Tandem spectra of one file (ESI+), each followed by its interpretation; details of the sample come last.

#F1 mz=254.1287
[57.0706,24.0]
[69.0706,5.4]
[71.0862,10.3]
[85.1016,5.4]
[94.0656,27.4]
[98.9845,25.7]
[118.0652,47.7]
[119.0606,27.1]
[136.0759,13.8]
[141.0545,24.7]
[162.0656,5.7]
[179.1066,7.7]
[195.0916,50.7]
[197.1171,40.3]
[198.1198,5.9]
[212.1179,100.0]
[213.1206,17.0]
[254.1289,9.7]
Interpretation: Ion C15H16N3O+, likely [M+H]+ of C15H15N3O; structure open. tR 3042 s.
Structure candidates for C15H15N3O [M+H]+, most likely first: N-(N,N'-diphenylcarbamimidoyl)acetamide, CC(=O)NC(=Nc1ccccc1)Nc1ccccc1: 0.13; CC(=O)N(C(N)=Nc1ccccc1)c1ccccc1 (in silico): 0.04; other: 0.83
Peaks: m/z 57.0706 C4H9+; m/z 69.0706 C5H9+; m/z 71.0862 C5H11+; m/z 94.0656 C6H8N+; m/z 118.0652 C8H8N+; m/z 119.0606 C7H7N2+; m/z 136.0759 C8H10NO+; m/z 162.0656 C8H8N3O+ (C7H8 lost); m/z 195.0916 C13H11N2+ (C2H5NO lost); m/z 212.1179 C13H14N3+ (C2H2O lost); m/z 254.1289 C15H16N3O+ precursor

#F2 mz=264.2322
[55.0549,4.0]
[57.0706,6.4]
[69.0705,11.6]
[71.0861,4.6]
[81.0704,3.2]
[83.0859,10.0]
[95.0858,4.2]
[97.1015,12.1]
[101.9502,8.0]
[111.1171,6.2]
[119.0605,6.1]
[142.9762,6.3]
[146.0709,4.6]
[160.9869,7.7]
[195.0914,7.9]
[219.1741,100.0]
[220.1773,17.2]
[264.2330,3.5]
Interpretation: Composition C17H30NO+; not identified further. tR 3044 s.
Peaks: m/z 57.0706 C4H9+; m/z 69.0705 C5H9+; m/z 71.0861 C5H11+; m/z 83.0859 C6H11+; m/z 95.0858 C7H11+; m/z 97.1015 C7H13+; m/z 111.1171 C8H15+; m/z 219.1741 C15H23O+ (C2H7N lost); m/z 264.2330 C17H30NO+ precursor

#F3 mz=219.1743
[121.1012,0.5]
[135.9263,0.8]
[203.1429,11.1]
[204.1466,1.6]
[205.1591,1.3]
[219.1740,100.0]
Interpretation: Composition C15H23O+; not identified further. May be an in-source fragment. tR 3044 s.
Peaks: m/z 121.1012 C9H13+ (C6H10O lost); m/z 203.1429 C14H19O+ (CH4 lost); m/z 205.1591 C14H21O+ (CH2 lost); m/z 219.1740 C15H23O+ precursor

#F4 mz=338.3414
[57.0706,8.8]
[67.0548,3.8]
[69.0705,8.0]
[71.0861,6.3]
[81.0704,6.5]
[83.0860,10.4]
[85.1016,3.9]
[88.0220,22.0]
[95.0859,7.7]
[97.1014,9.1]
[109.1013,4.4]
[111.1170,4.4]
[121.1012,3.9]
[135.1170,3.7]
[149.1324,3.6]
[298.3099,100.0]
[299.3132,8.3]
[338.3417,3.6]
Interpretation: Composition C22H44NO+; not identified further. tR 3046 s.
Peaks: m/z 57.0706 C4H9+; m/z 69.0705 C5H9+; m/z 71.0861 C5H11+; m/z 81.0704 C6H9+; m/z 83.0860 C6H11+; m/z 95.0859 C7H11+; m/z 97.1014 C7H13+; m/z 109.1013 C8H13+; m/z 111.1170 C8H15+; m/z 298.3099 C19H40NO+ (C3H4 lost); m/z 338.3417 C22H44NO+ precursor

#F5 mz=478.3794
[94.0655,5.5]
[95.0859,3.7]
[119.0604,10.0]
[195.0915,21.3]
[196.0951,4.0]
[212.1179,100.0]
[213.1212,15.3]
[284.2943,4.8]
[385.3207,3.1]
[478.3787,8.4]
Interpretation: Ion C31H48N3O+, likely [M+H]+ of C31H47N3O; structure open. tR 3049 s.
Structure candidates for C31H47N3O [M+H]+, most likely first: CCCCCCCCCCCCCCCCCC(=O)NC(=Nc1ccccc1)Nc1ccccc1 (in silico): 0.20; other: 0.80
Peaks: m/z 94.0655 C6H8N+; m/z 119.0604 C7H7N2+; m/z 195.0915 C13H11N2+; m/z 212.1179 C13H14N3+; m/z 284.2943 C18H38NO+; m/z 478.3787 C31H48N3O+ precursor

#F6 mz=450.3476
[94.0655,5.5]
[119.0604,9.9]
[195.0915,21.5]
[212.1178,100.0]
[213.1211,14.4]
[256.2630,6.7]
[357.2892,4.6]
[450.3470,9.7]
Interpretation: Ion C29H44N3O+, likely [M+H]+ of C29H43N3O; structure open. tR 3049 s.
Structure candidates for C29H43N3O [M+H]+, most likely first: CCCCCCCCCCCCCCCC(=O)NC(=Nc1ccccc1)Nc1ccccc1 (in silico): 0.22; other: 0.78
Peaks: m/z 94.0655 C6H8N+; m/z 119.0604 C7H7N2+; m/z 195.0915 C13H11N2+; m/z 212.1178 C13H14N3+; m/z 256.2630 C16H34NO+; m/z 450.3470 C29H44N3O+ precursor

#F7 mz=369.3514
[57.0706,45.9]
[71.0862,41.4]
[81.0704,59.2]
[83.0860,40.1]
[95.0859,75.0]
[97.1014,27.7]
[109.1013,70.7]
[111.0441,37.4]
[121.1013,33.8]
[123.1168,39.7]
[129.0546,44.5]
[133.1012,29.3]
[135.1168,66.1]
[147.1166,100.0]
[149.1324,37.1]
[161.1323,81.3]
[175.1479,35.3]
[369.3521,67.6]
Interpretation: Composition C27H45+; not identified further. tR 3049 s.
Peaks: m/z 57.0706 C4H9+; m/z 71.0862 C5H11+; m/z 81.0704 C6H9+; m/z 83.0860 C6H11+; m/z 95.0859 C7H11+; m/z 97.1014 C7H13+; m/z 109.1013 C8H13+; m/z 121.1013 C9H13+; m/z 123.1168 C9H15+; m/z 133.1012 C10H13+; m/z 135.1168 C10H15+; m/z 147.1166 C11H15+; m/z 149.1324 C11H17+; m/z 161.1323 C12H17+; m/z 175.1479 C13H19+; m/z 369.3521 C27H45+ precursor

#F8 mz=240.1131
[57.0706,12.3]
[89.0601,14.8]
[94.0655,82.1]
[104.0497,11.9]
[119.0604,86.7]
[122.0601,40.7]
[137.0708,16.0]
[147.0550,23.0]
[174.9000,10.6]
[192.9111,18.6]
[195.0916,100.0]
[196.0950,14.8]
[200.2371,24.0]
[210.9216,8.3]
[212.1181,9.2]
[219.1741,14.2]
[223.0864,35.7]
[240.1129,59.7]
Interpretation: Ion C14H14N3O+, likely [M+H]+ of C14H13N3O; structure open. tR 3050 s.
Peaks: m/z 57.0706 C4H9+; m/z 94.0655 C6H8N+; m/z 104.0497 C7H6N+; m/z 119.0604 C7H7N2+; m/z 122.0601 C7H8NO+; m/z 137.0708 C7H9N2O+; m/z 147.0550 C8H7N2O+ (C6H7N lost); m/z 195.0916 C13H11N2+ (CH3NO lost); m/z 212.1181 C13H14N3+ (CO lost); m/z 223.0864 C14H11N2O+ (NH3 lost); m/z 240.1129 C14H14N3O+ precursor

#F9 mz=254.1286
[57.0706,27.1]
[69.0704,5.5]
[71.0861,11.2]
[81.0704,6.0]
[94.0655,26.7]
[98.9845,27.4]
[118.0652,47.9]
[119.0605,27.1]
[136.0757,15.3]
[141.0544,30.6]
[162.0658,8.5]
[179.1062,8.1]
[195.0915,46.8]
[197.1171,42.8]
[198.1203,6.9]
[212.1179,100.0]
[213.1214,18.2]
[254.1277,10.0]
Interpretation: Ion C15H16N3O+, likely [M+H]+ of C15H15N3O; structure open. tR 3053 s.
Structure candidates for C15H15N3O [M+H]+, most likely first: N-(N,N'-diphenylcarbamimidoyl)acetamide, CC(=O)NC(=Nc1ccccc1)Nc1ccccc1: 0.13; CC(=O)N(C(N)=Nc1ccccc1)c1ccccc1 (in silico): 0.04; other: 0.83
Peaks: m/z 57.0706 C4H9+; m/z 69.0704 C5H9+; m/z 71.0861 C5H11+; m/z 81.0704 C6H9+; m/z 94.0655 C6H8N+; m/z 118.0652 C8H8N+; m/z 119.0605 C7H7N2+; m/z 136.0757 C8H10NO+; m/z 162.0658 C8H8N3O+ (C7H8 lost); m/z 195.0915 C13H11N2+ (C2H5NO lost); m/z 212.1179 C13H14N3+ (C2H2O lost); m/z 254.1277 C15H16N3O+ precursor

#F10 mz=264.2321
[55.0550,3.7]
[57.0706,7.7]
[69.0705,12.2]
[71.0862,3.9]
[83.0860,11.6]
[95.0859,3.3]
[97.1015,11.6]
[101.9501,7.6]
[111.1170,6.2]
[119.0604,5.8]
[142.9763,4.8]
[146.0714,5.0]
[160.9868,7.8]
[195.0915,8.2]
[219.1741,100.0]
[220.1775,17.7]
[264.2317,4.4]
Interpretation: Composition C17H30NO+; not identified further. tR 3055 s.
Peaks: m/z 57.0706 C4H9+; m/z 69.0705 C5H9+; m/z 83.0860 C6H11+; m/z 97.1015 C7H13+; m/z 111.1170 C8H15+; m/z 219.1741 C15H23O+ (C2H7N lost); m/z 264.2317 C17H30NO+ precursor

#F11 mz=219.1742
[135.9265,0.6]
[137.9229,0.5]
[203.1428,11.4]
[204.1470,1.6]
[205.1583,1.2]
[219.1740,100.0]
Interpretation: Composition C15H23O+; not identified further. May be an in-source fragment. tR 3055 s.
Peaks: m/z 203.1428 C14H19O+ (CH4 lost); m/z 205.1583 C14H21O+ (CH2 lost); m/z 219.1740 C15H23O+ precursor

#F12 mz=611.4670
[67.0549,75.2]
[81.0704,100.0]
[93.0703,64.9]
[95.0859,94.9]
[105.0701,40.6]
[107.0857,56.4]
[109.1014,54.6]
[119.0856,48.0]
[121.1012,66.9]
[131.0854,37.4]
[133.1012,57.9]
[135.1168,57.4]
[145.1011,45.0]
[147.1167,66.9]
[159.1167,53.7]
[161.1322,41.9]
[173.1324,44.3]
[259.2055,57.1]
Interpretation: Composition C39H63O5+; not identified further. tR 3055 s.
Peaks: m/z 67.0549 C5H7+; m/z 81.0704 C6H9+; m/z 93.0703 C7H9+; m/z 95.0859 C7H11+; m/z 105.0701 C8H9+; m/z 107.0857 C8H11+; m/z 109.1014 C8H13+; m/z 119.0856 C9H11+; m/z 121.1012 C9H13+; m/z 131.0854 C10H11+; m/z 133.1012 C10H13+; m/z 135.1168 C10H15+; m/z 145.1011 C11H13+; m/z 147.1167 C11H15+; m/z 159.1167 C12H15+; m/z 161.1322 C12H17+; m/z 173.1324 C13H17+; m/z 259.2055 C18H27O+

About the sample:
Organism or sample type: Nelumbo nucifera
MS platform: Q Exactive
Study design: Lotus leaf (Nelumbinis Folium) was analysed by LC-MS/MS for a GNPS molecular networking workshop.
Sample: method: Q Exactive; material: leaf
Project: Workshop molecular network
